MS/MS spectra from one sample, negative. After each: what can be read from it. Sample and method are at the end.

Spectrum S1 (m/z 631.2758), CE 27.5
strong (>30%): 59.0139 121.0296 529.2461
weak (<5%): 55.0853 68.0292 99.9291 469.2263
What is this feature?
Composition C33H43O12-; not identified further. (p = 0.92).
Annotated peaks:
  59.0139 C2H3O2-
  121.0296 C7H5O2-
  529.2461 C29H37O9-
Chance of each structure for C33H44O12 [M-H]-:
  26% CC(=O)OC1=C(C)C(O)C2C(OC(=O)c3ccccc3)C(C)C(O)C2(O)C(O)C(C)=CCC(C)(C)C(OC(C)=O)C1OC(C)=O
  11% tasumatrol F, CC(=O)OCC1C(OC(C)=O)CC(OC(C)=O)C2(C)C(OC(=O)c3ccccc3)C(O)C3=C(C)C(O)CC3(C(C)(C)O)C(O)C12
  63% other

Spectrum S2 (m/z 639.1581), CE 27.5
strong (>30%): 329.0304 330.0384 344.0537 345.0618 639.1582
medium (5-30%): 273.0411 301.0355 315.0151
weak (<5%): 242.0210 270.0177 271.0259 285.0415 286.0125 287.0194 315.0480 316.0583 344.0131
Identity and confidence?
Ion C28H31O17-, likely [M-H]- of C28H32O17; structure open. Class: Flavonoids. (p = 0.96).
Annotated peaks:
  273.0411 C14H9O6-
  301.0355 C15H9O7-
  329.0304 C16H9O8-
  330.0384 C16H10O8-•
  344.0537 C17H12O8-•
  345.0618 C17H13O8-
  639.1582 C28H31O17- precursor

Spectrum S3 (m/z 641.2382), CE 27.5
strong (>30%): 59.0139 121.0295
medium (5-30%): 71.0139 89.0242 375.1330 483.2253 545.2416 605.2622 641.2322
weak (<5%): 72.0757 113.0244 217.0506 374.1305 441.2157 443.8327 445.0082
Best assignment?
Ion C31H42ClO12-, likely [M+Cl]- of C31H42O12; structure open. Class: Prenol lipids. (p = 0.91).
Annotated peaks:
  59.0139 C2H3O2-
  71.0139 C3H3O2-
  89.0242 C3H5O3-
  121.0295 C7H5O2-
  483.2253 C24H35O10-
  605.2622 C31H41O12-
  641.2322 C31H42ClO12- precursor

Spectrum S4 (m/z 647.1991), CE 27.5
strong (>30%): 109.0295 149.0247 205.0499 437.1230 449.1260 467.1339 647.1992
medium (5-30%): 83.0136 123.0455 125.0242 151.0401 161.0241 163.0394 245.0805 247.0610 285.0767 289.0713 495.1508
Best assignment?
Ion C31H35O15-, likely [M-H]- of C31H36O15; structure open. (p = 0.96).
Annotated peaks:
  83.0136 C4H3O2-
  109.0295 C6H5O2-
  123.0455 C7H7O2-
  125.0242 C6H5O3-
  149.0247 C8H5O3-
  151.0401 C8H7O3-
  161.0241 C9H5O3-
  163.0394 C9H7O3-
  205.0499 C11H9O4-
  247.0610 C13H11O5-
  285.0767 C16H13O5-
  289.0713 C15H13O6-
  467.1339 C25H23O9-
  495.1508 C23H27O12-
  647.1992 C31H35O15- precursor

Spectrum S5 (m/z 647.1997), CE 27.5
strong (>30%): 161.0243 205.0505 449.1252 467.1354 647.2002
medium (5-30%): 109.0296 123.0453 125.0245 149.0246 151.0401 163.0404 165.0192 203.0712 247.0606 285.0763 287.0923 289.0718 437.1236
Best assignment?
Ion C31H35O15-, likely [M-H]- of C31H36O15; structure open. (p = 0.96).
Annotated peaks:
  109.0296 C6H5O2-
  123.0453 C7H7O2-
  125.0245 C6H5O3-
  149.0246 C8H5O3-
  151.0401 C8H7O3-
  161.0243 C9H5O3-
  163.0404 C9H7O3-
  165.0192 C8H5O4-
  203.0712 C12H11O3-
  205.0505 C11H9O4-
  247.0606 C13H11O5-
  285.0763 C16H13O5-
  287.0923 C16H15O5-
  289.0718 C15H13O6-
  437.1236 C24H21O8-
  449.1252 C25H21O8-
  467.1354 C25H23O9-
  647.2002 C31H35O15- precursor

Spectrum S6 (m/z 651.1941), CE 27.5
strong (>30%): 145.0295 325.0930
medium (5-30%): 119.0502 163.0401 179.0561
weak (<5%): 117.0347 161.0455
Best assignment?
Composition C30H35O16-; not identified further. Class: Cinnamic acids and derivatives. (p = 1.00).
Annotated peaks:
  119.0502 C8H7O-
  145.0295 C9H5O2-
  163.0401 C9H7O3-
  179.0561 C6H11O6-
  325.0930 C15H17O8-

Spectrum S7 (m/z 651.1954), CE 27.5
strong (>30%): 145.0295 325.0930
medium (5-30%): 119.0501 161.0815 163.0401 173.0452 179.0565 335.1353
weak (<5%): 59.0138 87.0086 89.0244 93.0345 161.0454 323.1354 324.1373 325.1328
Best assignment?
Composition C30H35O16-; not identified further. Class: Cinnamic acids and derivatives. (p = 1.00).
Annotated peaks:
  59.0138 C2H3O2-
  89.0244 C3H5O3-
  93.0345 C6H5O-
  119.0501 C8H7O-
  145.0295 C9H5O2-
  161.0454 C6H9O5-
  161.0815 C7H13O4-
  163.0401 C9H7O3-
  173.0452 C7H9O5-
  179.0565 C6H11O6-
  325.0930 C15H17O8-
  335.1353 C14H23O9-

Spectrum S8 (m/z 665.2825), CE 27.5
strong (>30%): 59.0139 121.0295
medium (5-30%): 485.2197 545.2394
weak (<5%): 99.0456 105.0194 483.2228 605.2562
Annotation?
Composition C33H45O14-; not identified further. Class: Prenol lipids. (p = 0.97).
Annotated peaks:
  59.0139 C2H3O2-
  121.0295 C7H5O2-
  485.2197 C27H33O8-
  545.2394 C29H37O10-

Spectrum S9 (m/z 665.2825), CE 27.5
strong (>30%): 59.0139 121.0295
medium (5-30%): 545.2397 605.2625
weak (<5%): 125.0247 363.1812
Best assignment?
Composition C33H45O14-; not identified further. Class: Prenol lipids. (p = 0.97).
Annotated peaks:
  59.0139 C2H3O2-
  121.0295 C7H5O2-
  545.2397 C29H37O10-
  605.2625 C31H41O12-

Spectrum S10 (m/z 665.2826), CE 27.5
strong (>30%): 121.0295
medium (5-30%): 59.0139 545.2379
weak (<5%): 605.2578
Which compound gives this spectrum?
Composition C33H45O14-; not identified further. Class: Prenol lipids. (p = 0.97).
Annotated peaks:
  59.0139 C2H3O2-
  121.0295 C7H5O2-

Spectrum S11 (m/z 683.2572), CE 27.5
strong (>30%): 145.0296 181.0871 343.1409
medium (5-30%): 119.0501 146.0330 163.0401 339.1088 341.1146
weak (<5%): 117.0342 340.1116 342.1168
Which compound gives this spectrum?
Composition C32H43O16-; not identified further. (p = 0.93).
Annotated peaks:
  119.0501 C8H7O-
  145.0296 C9H5O2-
  163.0401 C9H7O3-
  181.0871 C10H13O3-
  339.1088 C16H19O8-
  343.1409 C16H23O8-

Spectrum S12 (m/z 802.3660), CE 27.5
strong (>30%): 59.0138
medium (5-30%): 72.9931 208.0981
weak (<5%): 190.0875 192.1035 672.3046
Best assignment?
Composition C41H56NO15-; not identified further. (p = 0.96).
Annotated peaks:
  59.0138 C2H3O2-
  72.9931 C2HO3-
  190.0875 C11H12NO2-
  208.0981 C11H14NO3-

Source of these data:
Organism listed for the study: Taxus wallichiana var. chinensis
Instrument: Q Exactive
Project: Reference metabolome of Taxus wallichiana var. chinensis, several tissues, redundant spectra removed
